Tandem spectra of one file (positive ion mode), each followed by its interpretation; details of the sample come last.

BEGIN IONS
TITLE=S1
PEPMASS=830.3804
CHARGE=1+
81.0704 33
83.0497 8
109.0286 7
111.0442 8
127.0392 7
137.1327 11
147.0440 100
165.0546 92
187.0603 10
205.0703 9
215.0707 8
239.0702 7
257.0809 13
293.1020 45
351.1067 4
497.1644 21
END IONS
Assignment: Ion C39H60NO18+, likely [M+NH4]+ of C39H56O18; structure open. Elutes at 6.1 min.
Fragment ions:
  81.0704 = C6H9+
  83.0497 = C5H7O+
  109.0286 = C6H5O2+
  111.0442 = C6H7O2+
  127.0392 = C6H7O3+
  137.1327 = C10H17+
  147.0440 = C9H7O2+
  165.0546 = C9H9O3+
  187.0603 = C8H11O5+
  205.0703 = C8H13O6+
  215.0707 = C13H11O3+
  239.0702 = C15H11O3+
  257.0809 = C15H13O4+
  293.1020 = C15H17O6+
  351.1067 = C17H19O8+
  497.1644 = C23H29O12+

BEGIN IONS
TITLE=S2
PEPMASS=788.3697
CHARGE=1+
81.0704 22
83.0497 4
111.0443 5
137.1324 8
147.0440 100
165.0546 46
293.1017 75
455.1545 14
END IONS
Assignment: Ion C37H58NO17+, likely [M+NH4]+ of C37H54O17; structure open. Elutes at 5.7 min.
Fragment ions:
  81.0704 = C6H9+
  83.0497 = C5H7O+
  111.0443 = C6H7O2+
  137.1324 = C10H17+
  147.0440 = C9H7O2+
  165.0546 = C9H9O3+
  293.1017 = C15H17O6+
  455.1545 = C21H27O11+

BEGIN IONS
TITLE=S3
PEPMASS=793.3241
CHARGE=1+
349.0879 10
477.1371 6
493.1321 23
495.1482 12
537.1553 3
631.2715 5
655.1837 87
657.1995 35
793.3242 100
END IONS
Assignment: Ion C37H54NaO17+, likely [M+Na]+ of C37H54O17; structure open. Elutes at 5.7 min.
Fragment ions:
  349.0879 = C24H13O3+
  477.1371 = C21H26NaO11+
  493.1321 = C21H26NaO12+
  495.1482 = C21H28NaO12+
  631.2715 = C31H44NaO12+
  655.1837 = C27H36NaO17+
  657.1995 = C27H38NaO17+
  793.3242 = precursor

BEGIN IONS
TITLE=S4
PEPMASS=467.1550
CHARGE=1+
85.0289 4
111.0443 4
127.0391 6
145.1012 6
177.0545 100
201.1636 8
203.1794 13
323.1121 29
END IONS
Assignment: Ion C22H27O11+, likely [M+H-2H2O]+ of C22H30O13; structure open. Elutes at 5.6 min.
Fragment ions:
  85.0289 = C4H5O2+
  111.0443 = C6H7O2+
  127.0391 = C6H7O3+
  145.1012 = C11H13+
  177.0545 = C10H9O3+
  201.1636 = C15H21+
  203.1794 = C15H23+
  323.1121 = C16H19O7+

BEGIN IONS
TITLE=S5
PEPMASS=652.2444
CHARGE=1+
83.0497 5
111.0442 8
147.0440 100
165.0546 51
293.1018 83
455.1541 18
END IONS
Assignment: Ion C27H42NO17+, likely [M+NH4]+ of C27H38O17; structure open. Likely class: Cinnamic acids and derivatives. Elutes at 5.6 min.
Fragment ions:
  83.0497 = C5H7O+
  111.0442 = C6H7O2+
  147.0440 = C9H7O2+
  165.0546 = C9H9O3+
  293.1018 = C15H17O6+
  455.1541 = C21H27O11+

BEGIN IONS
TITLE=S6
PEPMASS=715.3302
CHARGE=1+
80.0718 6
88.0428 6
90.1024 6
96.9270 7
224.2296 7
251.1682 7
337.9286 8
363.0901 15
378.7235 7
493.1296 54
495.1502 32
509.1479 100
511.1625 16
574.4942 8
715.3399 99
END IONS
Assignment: Unassigned. Elutes at 6.0 min.

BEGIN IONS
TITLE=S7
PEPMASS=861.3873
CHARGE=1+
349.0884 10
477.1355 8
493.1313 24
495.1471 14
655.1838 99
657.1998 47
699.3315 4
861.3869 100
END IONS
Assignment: Ion C42H62NaO17+, likely [M+Na]+ of C42H62O17; structure open. Elutes at 6.7 min.
Fragment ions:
  477.1355 = C21H26NaO11+
  493.1313 = C21H26NaO12+
  495.1471 = C21H28NaO12+
  655.1838 = C27H36NaO17+
  657.1998 = C27H38NaO17+
  861.3869 = precursor

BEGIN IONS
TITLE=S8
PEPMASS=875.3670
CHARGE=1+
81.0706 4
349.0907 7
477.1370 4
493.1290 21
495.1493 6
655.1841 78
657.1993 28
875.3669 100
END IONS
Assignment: Ion C42H60NaO18+, likely [M+Na]+ of C42H60O18; structure open. This ion alone may not settle the call. Elutes at 5.8 min.
Fragment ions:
  81.0706 = C6H9+
  349.0907 = C15H18NaO8+
  477.1370 = C21H26NaO11+
  655.1841 = C27H36NaO17+
  657.1993 = C27H38NaO17+
  875.3669 = precursor

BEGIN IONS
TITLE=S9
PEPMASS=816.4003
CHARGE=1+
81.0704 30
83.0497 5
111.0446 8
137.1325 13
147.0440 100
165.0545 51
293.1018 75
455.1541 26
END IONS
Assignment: Ion C39H62NO17+, likely [M+NH4]+ of C39H58O17; structure open. Elutes at 5.8 min.
Fragment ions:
  81.0704 = C6H9+
  83.0497 = C5H7O+
  111.0446 = C6H7O2+
  137.1325 = C10H17+
  147.0440 = C9H7O2+
  165.0545 = C9H9O3+
  293.1018 = C15H17O6+
  455.1541 = C21H27O11+

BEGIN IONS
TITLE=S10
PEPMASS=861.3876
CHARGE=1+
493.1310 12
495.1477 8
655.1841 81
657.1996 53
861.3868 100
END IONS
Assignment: Ion C42H62NaO17+, likely [M+Na]+ of C42H62O17; structure open. Elutes at 5.9 min.
Fragment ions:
  493.1310 = C21H26NaO12+
  495.1477 = C21H28NaO12+
  655.1841 = C27H36NaO17+
  657.1996 = C27H38NaO17+
  861.3868 = precursor

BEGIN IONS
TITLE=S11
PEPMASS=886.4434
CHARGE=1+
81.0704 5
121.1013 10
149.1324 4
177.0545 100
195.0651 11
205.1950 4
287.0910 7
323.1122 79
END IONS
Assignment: Ion C43H68NO18+, likely [M+NH4]+ of C43H64O18; structure open. Elutes at 6.6 min.
Fragment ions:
  81.0704 = C6H9+
  121.1013 = C9H13+
  149.1324 = C11H17+
  177.0545 = C10H9O3+
  195.0651 = C10H11O4+
  205.1950 = C15H25+
  287.0910 = C16H15O5+
  323.1122 = C16H19O7+

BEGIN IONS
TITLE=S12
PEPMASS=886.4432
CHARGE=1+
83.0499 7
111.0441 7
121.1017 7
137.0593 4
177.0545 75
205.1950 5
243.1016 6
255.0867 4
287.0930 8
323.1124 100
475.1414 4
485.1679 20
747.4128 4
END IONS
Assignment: Ion C43H68NO18+, likely [M+NH4]+ of C43H64O18; structure open. Likely class: Prenol lipids. Elutes at 5.8 min.
Fragment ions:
  83.0499 = C5H7O+
  111.0441 = C6H7O2+
  121.1017 = C9H13+
  137.0593 = C8H9O2+
  177.0545 = C10H9O3+
  205.1950 = C15H25+
  243.1016 = C15H15O3+
  255.0867 = C12H15O6+
  287.0930 = C16H15O5+
  323.1124 = C16H19O7+
  475.1414 = C27H23O8+
  485.1679 = C22H29O12+

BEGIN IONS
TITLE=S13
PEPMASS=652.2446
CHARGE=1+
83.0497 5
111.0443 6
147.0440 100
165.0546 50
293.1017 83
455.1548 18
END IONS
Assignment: Ion C27H42NO17+, likely [M+NH4]+ of C27H38O17; structure open. Likely class: Cinnamic acids and derivatives. Elutes at 6.7 min.
Fragment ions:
  83.0497 = C5H7O+
  111.0443 = C6H7O2+
  147.0440 = C9H7O2+
  165.0546 = C9H9O3+
  293.1017 = C15H17O6+
  455.1548 = C21H27O11+

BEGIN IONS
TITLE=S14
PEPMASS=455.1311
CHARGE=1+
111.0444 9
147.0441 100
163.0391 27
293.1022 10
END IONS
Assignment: Composition C24H23O9+; not identified further. Elutes at 7.2 min.
Fragment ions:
  111.0444 = C6H7O2+
  147.0441 = C9H7O2+
  163.0391 = C9H7O3+
  293.1022 = C15H17O6+

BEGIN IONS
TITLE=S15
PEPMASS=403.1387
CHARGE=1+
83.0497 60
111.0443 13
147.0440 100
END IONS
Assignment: Ion C21H23O8+, likely [M+H]+ of C21H22O8; structure open. Elutes at 5.9 min.
Fragment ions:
  83.0497 = C5H7O+
  111.0443 = C6H7O2+
  147.0440 = C9H7O2+

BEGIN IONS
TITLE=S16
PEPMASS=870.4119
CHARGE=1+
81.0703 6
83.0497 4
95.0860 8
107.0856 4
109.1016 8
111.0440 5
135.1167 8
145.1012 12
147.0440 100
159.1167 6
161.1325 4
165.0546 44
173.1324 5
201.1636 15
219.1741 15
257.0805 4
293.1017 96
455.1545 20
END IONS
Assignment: Ion C42H64NO18+, likely [M+NH4]+ of C42H60O18; structure open. Elutes at 5.8 min.
Fragment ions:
  81.0703 = C6H9+
  83.0497 = C5H7O+
  95.0860 = C7H11+
  107.0856 = C8H11+
  109.1016 = C8H13+
  111.0440 = C6H7O2+
  135.1167 = C10H15+
  145.1012 = C11H13+
  147.0440 = C9H7O2+
  159.1167 = C12H15+
  161.1325 = C12H17+
  165.0546 = C9H9O3+
  173.1324 = C13H17+
  201.1636 = C15H21+
  219.1741 = C15H23O+
  257.0805 = C15H13O4+
  293.1017 = C15H17O6+
  455.1545 = C21H27O11+

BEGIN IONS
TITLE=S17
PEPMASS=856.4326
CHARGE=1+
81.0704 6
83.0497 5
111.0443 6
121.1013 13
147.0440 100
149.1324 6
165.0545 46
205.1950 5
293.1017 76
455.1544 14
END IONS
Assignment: Ion C42H66NO17+, likely [M+NH4]+ of C42H62O17; structure open. Elutes at 6.7 min.
Fragment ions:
  81.0704 = C6H9+
  83.0497 = C5H7O+
  111.0443 = C6H7O2+
  121.1013 = C9H13+
  147.0440 = C9H7O2+
  149.1324 = C11H17+
  165.0545 = C9H9O3+
  205.1950 = C15H25+
  293.1017 = C15H17O6+
  455.1544 = C21H27O11+

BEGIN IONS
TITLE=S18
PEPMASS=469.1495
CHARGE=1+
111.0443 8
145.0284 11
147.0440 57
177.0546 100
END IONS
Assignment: Composition C25H25O9+; not identified further. Elutes at 7.4 min.
Fragment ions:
  111.0443 = C6H7O2+
  145.0284 = C9H5O2+
  147.0440 = C9H7O2+
  177.0546 = C10H9O3+

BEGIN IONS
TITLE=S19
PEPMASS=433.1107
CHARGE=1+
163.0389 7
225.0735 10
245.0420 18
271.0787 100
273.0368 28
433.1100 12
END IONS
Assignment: Ion C19H22NaO10+, likely [M+Na]+ of C19H22O10; structure open. Elutes at 6.5 min.
Fragment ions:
  163.0389 = C9H7O3+
  225.0735 = C9H14NaO5+
  245.0420 = C11H10NaO5+
  271.0787 = C10H16NaO7+
  273.0368 = C12H10NaO6+
  433.1100 = precursor

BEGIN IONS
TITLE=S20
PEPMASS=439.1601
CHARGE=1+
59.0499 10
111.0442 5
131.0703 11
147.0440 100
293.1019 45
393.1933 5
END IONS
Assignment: Ion formula probably C21H27O10+. Elutes at 6.2 min.
Fragment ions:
  59.0499 = C3H7O+
  111.0442 = C6H7O2+
  131.0703 = C6H11O3+
  147.0440 = C9H7O2+
  293.1019 = C15H17O6+

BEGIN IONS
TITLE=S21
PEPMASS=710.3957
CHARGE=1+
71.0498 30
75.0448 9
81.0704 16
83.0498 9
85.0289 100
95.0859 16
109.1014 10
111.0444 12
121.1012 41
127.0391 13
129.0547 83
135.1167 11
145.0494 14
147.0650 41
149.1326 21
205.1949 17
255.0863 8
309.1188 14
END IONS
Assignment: Ion C33H60NO15+, likely [M+NH4]+ of C33H56O15; structure open. Elutes at 6.0 min.
Fragment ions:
  71.0498 = C4H7O+
  75.0448 = C3H7O2+
  81.0704 = C6H9+
  83.0498 = C5H7O+
  85.0289 = C4H5O2+
  95.0859 = C7H11+
  109.1014 = C8H13+
  111.0444 = C6H7O2+
  121.1012 = C9H13+
  127.0391 = C6H7O3+
  129.0547 = C6H9O3+
  135.1167 = C10H15+
  145.0494 = C6H9O4+
  147.0650 = C6H11O4+
  149.1326 = C11H17+
  205.1949 = C15H25+
  255.0863 = C12H15O6+
  309.1188 = C12H21O9+

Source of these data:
Species: Rhaphiolepis umbellata
Mass spectrometer: Orbitrap Fusion
Run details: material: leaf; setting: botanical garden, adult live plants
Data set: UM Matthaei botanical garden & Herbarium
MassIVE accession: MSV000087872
